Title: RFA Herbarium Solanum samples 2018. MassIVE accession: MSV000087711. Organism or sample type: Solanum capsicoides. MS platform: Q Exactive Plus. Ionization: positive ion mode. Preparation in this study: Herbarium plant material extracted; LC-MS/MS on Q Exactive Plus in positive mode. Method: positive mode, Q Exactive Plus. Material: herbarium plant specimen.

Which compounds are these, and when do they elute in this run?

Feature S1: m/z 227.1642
strong (>30%): 71.0496 [C4H7O+] 93.0702 [C7H9+] 95.0858 [C7H11+] 97.1015 [C7H13+] 107.0857 [C8H11+] 109.1014 [C8H13+] 121.1012 125.0961 [C8H13O+] 135.0804 163.1478 [C12H19+ (loss of CH2O2 + H2O)] 173.1322 [C13H17+ (loss of 3 H2O)] 191.1428 [C13H19O+ (loss of 2 H2O)] 209.1514 227.1628 [C13H23O3+ precursor]
Identity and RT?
Ion C13H23O3+, likely [M+H]+ of C13H22O3; structure open. Estimated probability 0.94. It comes off at 7.24 min.

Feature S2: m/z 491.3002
strong (>30%): 283.1689 [C19H23O2+] 301.1793 [C19H25O3+]
medium (5-30%): 255.1731 265.1588 [C19H21O+] 373.2368 [C23H33O4+] 473.2889 [C28H41O6+ (loss of H2O)]
weak (<5%): 96.9952 119.0702 [C5H11O3+] 341.7637 491.2988 [C28H43O7+ precursor]
Annotation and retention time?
Ion formula C28H43O7+; adduct and structure open. Estimated probability 1.00. It comes off at 6.04 min.

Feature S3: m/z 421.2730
strong (>30%): 421.2732 [C28H37O3+ precursor]
medium (5-30%): 67.9633 67.9671 133.1011 [C10H13+] 145.1011 [C11H13+] 171.1167 [C13H15+] 175.1115 [C12H15O+] 177.1272 [C12H17O+] 199.1486 [C15H19+] 267.1743 [C19H23O+] 345.2200 375.2695 391.2624 [C27H35O2+ (loss of CH2O)] 403.2629 [C28H35O2+ (loss of H2O)]
Identity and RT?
Best ion formula, uncertain: C28H37O3+. Estimated probability 0.83. It comes off at 7.45 min.

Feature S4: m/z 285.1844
strong (>30%): 239.1790 [C18H23+ (loss of CH2O2)] 267.1739 [C19H23O+ (loss of H2O)]
medium (5-30%): 285.1841 [C19H25O2+ precursor]
weak (<5%): 145.1011 [C11H13+] 197.1324
Which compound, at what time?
Ion formula C19H25O2+; adduct and structure open. Estimated probability 0.99. It comes off at 7.41 min.

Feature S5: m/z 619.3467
strong (>30%): 267.1738 [C19H23O+] 285.1845 [C19H25O2+]
medium (5-30%): 119.0705 [C5H11O3+] 143.0703 [C7H11O3+] 239.1788 [C18H23+] 357.2424 [C23H33O3+] 601.3351 [C34H49O9+ (loss of H2O)]
weak (<5%): 97.0031 127.0389 [C6H7O3+] 173.0442 227.0911 383.2538 583.3234 619.3417 [C34H51O10+ precursor]
Identity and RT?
Ion formula C34H51O10+; adduct and structure open. Estimated probability 1.00. It comes off at 7.43 min.

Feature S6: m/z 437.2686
strong (>30%): 265.1582 [C19H21O+] 419.2569 [C28H35O3+ (loss of H2O)] 437.2677 [C28H37O4+ precursor]
medium (5-30%): 109.0648 [C7H9O+] 121.0647 [C8H9O+] 123.0804 [C8H11O+] 147.0804 [C10H11O+] 171.0804 [C12H11O+] 175.1115 [C12H15O+] 197.0956 [C14H13O+] 263.1424 [C19H19O+] 375.2311 [C26H31O2+ (loss of C2H6O2)] 393.2415 [C26H33O3+ (loss of C2H4O)] 401.2457
What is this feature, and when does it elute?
Ion formula C28H37O4+; adduct and structure open. Estimated probability 1.00. It comes off at 7.15 min.

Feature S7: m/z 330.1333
strong (>30%): 177.0544 [C10H9O3+] 312.1219
medium (5-30%): 145.0286 [C9H5O2+] 192.0375
weak (<5%): 146.8715 219.0294 [C11H7O5+] 220.0329 240.2856
Which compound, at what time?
Ion formula C18H20NO5+; adduct and structure open. Estimated probability 0.99. It comes off at 7.07 min.

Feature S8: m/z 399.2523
strong (>30%): 265.1583 [C19H21O+] 283.1688 [C19H23O2+]
medium (5-30%): 171.0801 [C12H11O+] 175.1116 [C12H15O+]
weak (<5%): 81.0704 107.0861 121.0646 159.0801 239.1433 241.1584 267.1738 363.2308 381.2422 [C25H33O3+ (loss of H2O)] 399.2535 [C25H35O4+ precursor]
Annotation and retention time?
Ion formula C25H35O4+; adduct and structure open. Estimated probability 0.99. It comes off at 7.17 min.

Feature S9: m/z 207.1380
strong (>30%): 95.0858 [C7H11+] 123.0805 [C8H11O+ (loss of C5H8O)] 149.0960 [C10H13O+ (loss of C3H6O)] 189.1271 [C13H17O+ (loss of H2O)] 207.1377 [C13H19O2+ precursor]
medium (5-30%): 85.0288 [C4H5O2+] 85.0652 [C5H9O+] 113.0598 [C6H9O2+ (loss of C7H10)] 119.0857 [C9H11+ (loss of C4H8O2)] 123.1168 [C9H15+ (loss of C4H4O2)] 135.1167 [C10H15+ (loss of C3H4O2)] 147.1167 [C11H15+ (loss of C2H4O2)] 161.1323 [C12H17+ (loss of CH2O2)] 165.1273 [C11H17O+ (loss of C2H2O)]
What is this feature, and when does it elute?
Ion formula C13H19O2+; adduct and structure open. Estimated probability 1.00. It comes off at 6.36 min.

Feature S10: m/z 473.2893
strong (>30%): 283.1687 [C19H23O2+] 455.2792 [C28H39O5+ (loss of H2O)] 473.2909 [C28H41O6+ precursor]
medium (5-30%): 123.0806 [C8H11O+] 171.0802 [C12H11O+] 173.1169 [C9H17O3+] 183.0807 [C13H11O+] 199.1480 [C15H19+] 255.1735 [C18H23O+] 265.1582 [C19H21O+] 301.1801 [C19H25O3+] 355.2282 437.2700 [C28H37O4+ (loss of 2 H2O)]
weak (<5%): 155.1063 [C9H15O2+]
Annotation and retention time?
Ion formula C28H41O6+; adduct and structure open. Likely class: Steroids and steroid derivatives. Estimated probability 1.00. It comes off at 7.01 min.

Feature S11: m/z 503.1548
strong (>30%): 129.0544 [C6H9O3+] 139.0389 [C7H7O3+] 157.0492 [C7H9O4+] 175.0599 [C7H11O5+] 213.0907 [C14H13O2+] 273.0599 [C11H13O8+]
medium (5-30%): 95.0495 [C6H7O+] 107.0491 [C7H7O+] 111.0442 [C6H7O2+] 117.0184 [C4H5O4+] 119.0491 [C8H7O+] 147.0649 [C6H11O4+] 193.0705 [C7H13O6+] 311.0911 [C18H15O5+]
Which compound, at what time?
Ion formula C25H27O11+; adduct and structure open. Estimated probability 0.95. It comes off at 6.36 min.

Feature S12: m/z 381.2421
strong (>30%): 171.0802 [C12H11O+] 265.1582 [C19H21O+] 381.2417 [C25H33O3+ precursor]
medium (5-30%): 139.1118 [C9H15O+] 147.0803 [C10H11O+] 266.1660 267.1739 [C19H23O+] 305.1899 [C22H25O+ (loss of C3H8O2)] 323.2000 [C22H27O2+ (loss of C3H6O)] 345.2209 [C25H29O+ (loss of 2 H2O)] 363.2306 [C25H31O2+ (loss of H2O)]
weak (<5%): 145.0645 [C10H9O+] 197.0961 [C14H13O+] 209.0966
Which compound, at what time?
Ion formula C25H33O3+; adduct and structure open. Estimated probability 1.00. It comes off at 7.53 min.

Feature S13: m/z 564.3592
strong (>30%): 89.0601 [C4H9O2+] 133.0859 [C6H13O3+] 547.3322 [C24H51O13+ (loss of NH3)] 564.3583 [C24H54NO13+ precursor]
medium (5-30%): 87.0444 [C4H7O2+] 177.1124 [C8H17O4+]
weak (<5%): 56.9298 60.9297 131.0707 [C6H11O3+] 221.1390 [C10H21O5+] 327.1980 374.2455 443.8647 503.3089
What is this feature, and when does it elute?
Formula C24H50O13, ion [M+NH4]+. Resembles dodecaethylene glycol (OCCOCCOCCOCCOCCOCCOCCOCCOCCOCCOCCOCCO) but not peak for peak; possibly an isomer. It comes off at 6.78 min.

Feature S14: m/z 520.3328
strong (>30%): 89.0601 [C4H9O2+] 133.0859 [C6H13O3+] 503.3057 [C22H47O12+ (loss of NH3)] 520.3363 [C22H50NO12+ precursor]
medium (5-30%): 87.0444 [C4H7O2+] 177.1120 [C8H17O4+] 193.0707
weak (<5%): 131.0705 [C6H11O3+] 157.0495 221.1385 [C10H21O5+] 273.0605 283.1749 415.2524 459.2801
Annotation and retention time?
Formula C22H46O12, ion [M+NH4]+. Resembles undecaethylene glycol (OCCOCCOCCOCCOCCOCCOCCOCCOCCOCCOCCO) but not peak for peak; possibly an isomer. It comes off at 6.51 min.

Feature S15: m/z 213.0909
strong (>30%): 119.0492 [C8H7O+ (loss of C6H6O)] 213.0908 [C14H13O2+ precursor]
medium (5-30%): 91.0545 [C7H7+] 195.0804 [C14H11O+ (loss of H2O)]
weak (<5%): 95.0494 107.0493 167.0853 185.0709
Identity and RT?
Ion formula C14H13O2+; adduct and structure open. Estimated probability 1.00. It comes off at 6.10 min.

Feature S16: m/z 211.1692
strong (>30%): 109.1014 [C8H13+] 135.1167 [C10H15+ (loss of C3H8O2)] 175.1480 [C13H19+ (loss of 2 H2O)] 193.1585 [C13H21O+ (loss of H2O)]
medium (5-30%): 69.0704 [C5H9+] 95.0858 [C7H11+] 107.0857 [C8H11+] 119.0856 121.1012 123.0805 [C8H11O+ (loss of C5H12O)] 133.1011 [C10H13+ (loss of C3H10O2)] 137.0960 [C9H13O+ (loss of C4H10O)] 149.1323 [C11H17+ (loss of C2H6O2)] 151.1480 [C11H19+ (loss of C2H4O2)]
Annotation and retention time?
Ion formula C13H23O2+; adduct and structure open. Estimated probability 1.00. It comes off at 7.57 min.

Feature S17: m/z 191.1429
strong (>30%): 133.1011 [C10H13+ (loss of C3H6O)] 191.1428 [C13H19O+ precursor]
medium (5-30%): 69.0340 [C4H5O+] 107.0857 [C8H11+ (loss of C5H8O)] 121.1013 137.0959 [C9H13O+ (loss of C4H6)] 149.1323 [C11H17+ (loss of C2H2O)] 173.1323 [C13H17+ (loss of H2O)]
weak (<5%): 81.0703 107.0493 109.1013 [C8H13+ (loss of C5H6O)] 135.0802 147.1167 163.1479
Which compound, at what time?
Ion formula C13H19O+; adduct and structure open. Estimated probability 1.00. It comes off at 7.48 min.
Possible structures (probability): CC1=CC(=O)CC(C)(C)C1C=CC(C)O as [M+H-H2O]+ 9%; 4-(2,6,6-Trimethylcyclohexa-1,3-dienyl)but-3-en-2-one, CC(=O)C=CC1=C(C)C=CCC1(C)C as [M+H]+ 5%; CC(=O)C=CC1C(C)=CCC(O)C1(C)C as [M+H-H2O]+ 4%; Megastigmatrienone, C=CC=CC1C(C)=CC(=O)CC1(C)C as [M+H]+ 3%; something else 79%

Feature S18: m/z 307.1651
strong (>30%): 177.0544 [C10H9O3+ feruloyl acylium]
medium (5-30%): 131.1179 [C6H15N2O+ (piece *NCCCCNC(C)=O)] 307.1651 [C16H23N2O4+ precursor]
weak (<5%): 145.0283 [C9H5O2+] 157.0972 [C7H13N2O2+ (piece *C(=O)NCCCCNC(C)=O)]
Identity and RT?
Neutral formula C16H22N2O4 ([M+H]+); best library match N-(4-acetamidobutyl)-3-(4-hydroxy-3-methoxyphenyl)prop-2-enamide, SMILES COc1cc(C=CC(=O)NCCCCNC(C)=O)ccc1O. It comes off at 6.50 min.

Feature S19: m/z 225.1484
strong (>30%): 85.0288 [C4H5O2+] 107.0857 [C8H11+] 121.1013 123.0807 [C8H11O+] 123.1169 [C9H15+] 137.0959 [C9H13O+ (loss of C4H8O2)] 145.1009 [C11H13+ (loss of C2H8O3)] 151.1116 [C10H15O+ (loss of C3H6O2)] 163.1115 [C11H15O+ (loss of C2H6O2)] 181.1219 [C11H17O2+ (loss of C2H4O)] 189.1273 [C13H17O+ (loss of 2 H2O)] 201.9735 207.1378 [C13H19O2+ (loss of H2O)] 225.1491 [C13H21O3+ precursor]
Which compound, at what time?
Ion C13H21O3+, likely [M+H]+ of C13H20O3; structure open. Estimated probability 0.75. It comes off at 6.30 min.

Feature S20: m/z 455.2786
strong (>30%): 265.1583 [C19H21O+]
medium (5-30%): 171.0803 [C12H11O+] 267.1740 [C19H23O+] 283.1690 [C19H23O2+] 419.2565 437.2677 [C28H37O4+ (loss of H2O)] 455.2797 [C28H39O5+ precursor]
weak (<5%): 121.0648 123.0802 [C8H11O+] 147.0801 175.1118 177.1275 285.1850 337.2154 [C23H29O2+]
Identity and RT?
Ion formula C28H39O5+; adduct and structure open. Estimated probability 1.00. It comes off at 7.19 min.

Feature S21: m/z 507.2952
strong (>30%): 317.1743 [C19H25O4+]
medium (5-30%): 281.1534 299.1637 [C19H23O3+] 433.2578 [C25H37O6+ (loss of C3H6O2)]
weak (<5%): 299.0545 345.0612 375.2167 389.2332 [C23H33O5+]
What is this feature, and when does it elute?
Best ion formula, uncertain: C28H43O8+. Estimated probability 0.80. It comes off at 6.99 min.

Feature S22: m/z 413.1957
strong (>30%): 395.1847 [C24H27O5+ (loss of H2O)] 413.1952 [C24H29O6+ precursor]
medium (5-30%): 291.1738 [C21H23O+]
weak (<5%): 349.1790 367.1919 377.1738
What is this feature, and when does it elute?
Best ion formula, uncertain: C24H29O6+. Estimated probability 0.81. It comes off at 6.87 min.

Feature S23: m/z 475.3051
strong (>30%): 239.1791 [C18H23+] 267.1739 [C19H23O+] 285.1845 [C19H25O2+]
medium (5-30%): 357.2420 [C23H33O3+] 457.2939 [C28H41O5+ (loss of H2O)] 475.3059 [C28H43O6+ precursor]
weak (<5%): 119.0702
Identity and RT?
Best ion formula, uncertain: C28H43O6+. Estimated probability 0.82. It comes off at 7.36 min.

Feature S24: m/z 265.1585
strong (>30%): 171.0802 [C12H11O+ (loss of C7H10)] 265.1585 [C19H21O+ precursor]
weak (<5%): 81.0702 [C6H9+] 107.0856 [C8H11+] 109.0649 [C7H9O+] 121.0648 [C8H9O+] 135.0806 [C9H11O+] 157.1010 [C12H13+] 159.0805 [C11H11O+] 183.0806 [C13H11O+ (loss of C6H10)] 209.0961 [C15H13O+ (loss of C4H8)] 223.1122 [C16H15O+ (loss of C3H6)] 237.1274 [C17H17O+ (loss of C2H4)] 247.1692
Identity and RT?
Ion formula C19H21O+; adduct and structure open. Estimated probability 1.00. It comes off at 7.34 min.
Possible structures for C19H22O2 [M+H-H2O]+ (probability): Androsta-1, 4, 6-triene-3, 17-dione, CC12C=CC(=O)C=C1C=CC1C2CCC2(C)C(=O)CCC12 17%; 3-Hydroxy-1-methylestra-1,3,5(10),6-tetraen-17-one, Cc1cc(O)cc2c1C1CCC3(C)C(=O)CCC3C1C=C2 6%; CC12CCC3=C(CCC4=CC(=O)C=CC43C)C1=CC(O)C2 3%; something else 74%

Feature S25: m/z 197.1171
strong (>30%): 113.0598 [C6H9O2+ (loss of C5H8O)] 197.1170 [C11H17O3+ precursor]
medium (5-30%): 69.0340 [C4H5O+] 83.0495 [C5H7O+] 97.0651 [C6H9O+] 109.0650 [C7H9O+ (loss of C4H8O2)] 109.1013 [C8H13+ (loss of C3H4O3)] 137.0960 [C9H13O+ (loss of C2H4O2)] 141.0545 [C7H9O3+ (loss of C4H8)] 151.1117 [C10H15O+ (loss of CH2O2)] 179.1064 [C11H15O2+ (loss of H2O)]
weak (<5%): 71.0496 [C4H7O+] 113.9638 133.1010 [C10H13+ (loss of CH2O2 + H2O)]
Annotation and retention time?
Ion formula C11H17O3+; adduct and structure open. Estimated probability 1.00. It comes off at 7.27 min.

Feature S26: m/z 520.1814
strong (>30%): 139.0391 [C7H7O3+] 157.0495 [C7H9O4+] 175.0598 [C7H11O5+] 213.0909 [C14H13O2+] 273.0599 [C11H13O8+]
medium (5-30%): 107.0493 [C7H7O+] 111.0444 [C6H7O2+] 119.0495 [C8H7O+] 129.0545 [C6H9O3+] 147.0650 [C6H11O4+] 193.0707 [C7H13O6+] 311.0912 [C18H15O5+] 485.1428 [C25H25O10+ (loss of H2O + NH3)] 503.1584
Identity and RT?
Best ion formula, uncertain: C25H30NO11+. Estimated probability 0.51. It comes off at 6.38 min.
